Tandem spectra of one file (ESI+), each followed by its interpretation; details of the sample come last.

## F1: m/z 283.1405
95.060 14 C5H7N2+ (C7H12N2O4 lost)
96.069 31
97.075 11
109.076 100 C6H9N2+ (C6H10N2O4 lost)
114.055 17 C5H8NO2+ (C7H11N3O2 lost)
124.087 58 C6H10N3+ (C6H9NO4 lost)
126.103 57 C6H12N3+ (C6H7NO4 lost)
137.046 18 C5H5N4O+ (C7H14O3 lost)
142.087 11 C7H12NO2+ (C5H7N3O2 lost)
145.133 15
153.041 17 C5H5N4O2+ (C7H14O2 lost)
153.066 56 C7H9N2O2+ (C5H10N2O2 lost)
170.093 98 C7H12N3O2+ (C5H7NO2 lost)
180.113 30 C9H14N3O+ (C3H5NO3 lost)
197.141 28 C9H17N4O+ (C3H2O3 lost)
224.103 19 C10H14N3O3+ (C2H5NO lost)
241.129 21 C10H17N4O3+ (C2H2O lost)
283.140 37 C12H19N4O4+ (precursor)
What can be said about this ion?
Ion formula C12H19N4O4+; adduct and structure open. Class: Peptidomimetics. RT = 0.3 min

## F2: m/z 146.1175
69.070 10 C5H9+ (C2H7NO2 lost)
72.081 4 C4H10N+ (C3H6O2 lost)
84.044 11 C4H6NO+ (C3H10O lost)
84.081 46 C5H10N+ (C2H6O2 lost)
86.061 5
86.097 100 C5H12N+ (C2H4O2 lost)
87.047 8
87.098 5
128.107 8 C7H14NO+ (H2O lost)
144.101 7
Which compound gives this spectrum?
Ion formula C7H16NO2+; adduct and structure open. RT = 0.3 min

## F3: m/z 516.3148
86.100 4
129.103 5
142.098 7 C6H12N3O+
158.093 5 C6H12N3O2+
175.118 23 C6H15N4O2+
185.164 3 C10H21N2O+
197.128 9 C10H17N2O2+
215.139 37 C10H19N2O3+
216.143 5
225.125 3 C11H17N2O3+
243.135 15
244.135 3
257.161 21 C11H21N4O3+
274.187 4 C11H24N5O3+
387.273 5
498.306 5 C22H40N7O6+ (H2O lost)
499.293 3
516.314 100 C22H42N7O7+ (precursor)
Best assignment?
C22H42N7O7+; most likely C22H41N7O7 as [M+H]+. No structure assigned. RT = 0.5 min

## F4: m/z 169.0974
95.061 8 C5H7N2+ (C3H6O2 lost)
96.068 10
109.076 100 C6H9N2+ (C2H4O2 lost)
110.081 11
123.092 5 C7H11N2+ (CH2O2 lost)
125.072 6 C6H9N2O+ (C2H4O lost)
151.087 10 C8H11N2O+ (H2O lost)
What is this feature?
C8H13N2O2+; most likely C8H12N2O2 as [M+H]+. No structure assigned. RT = 0.4 min

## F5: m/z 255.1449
125.072 4
135.092 100 C8H11N2+ (C3H8N2O3 lost)
136.096 10
149.106 5 C9H13N2+ (C2H6N2O3 lost)
167.118 4 C9H15N2O+ (C2H4N2O2 lost)
177.103 24 C10H13N2O+ (CH6N2O2 lost)
178.098 91 C9H12N3O+ (C2H7NO2 lost)
179.100 8
193.098 21 C10H13N2O2+ (CH6N2O lost)
195.113 61 C10H15N2O2+ (CH4N2O lost)
196.115 7
212.139 17 C10H18N3O2+ (HNCO lost)
220.108 47 C11H14N3O2+ (H2O + NH3 lost)
221.111 5
235.110 4
238.119 40 C11H16N3O3+ (NH3 lost)
239.123 4
253.120 4
Annotation?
Best formula C11H18N4O3 as [M+H]+; not identified further. RT = 0.4 min

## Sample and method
Source given for the study: food metagenome
MS platform: maXis
Sample metadata: extract: ethanol; material: turkey; method: C18 reversed-phase UHPLC, maXis Impact, positive mode
Project: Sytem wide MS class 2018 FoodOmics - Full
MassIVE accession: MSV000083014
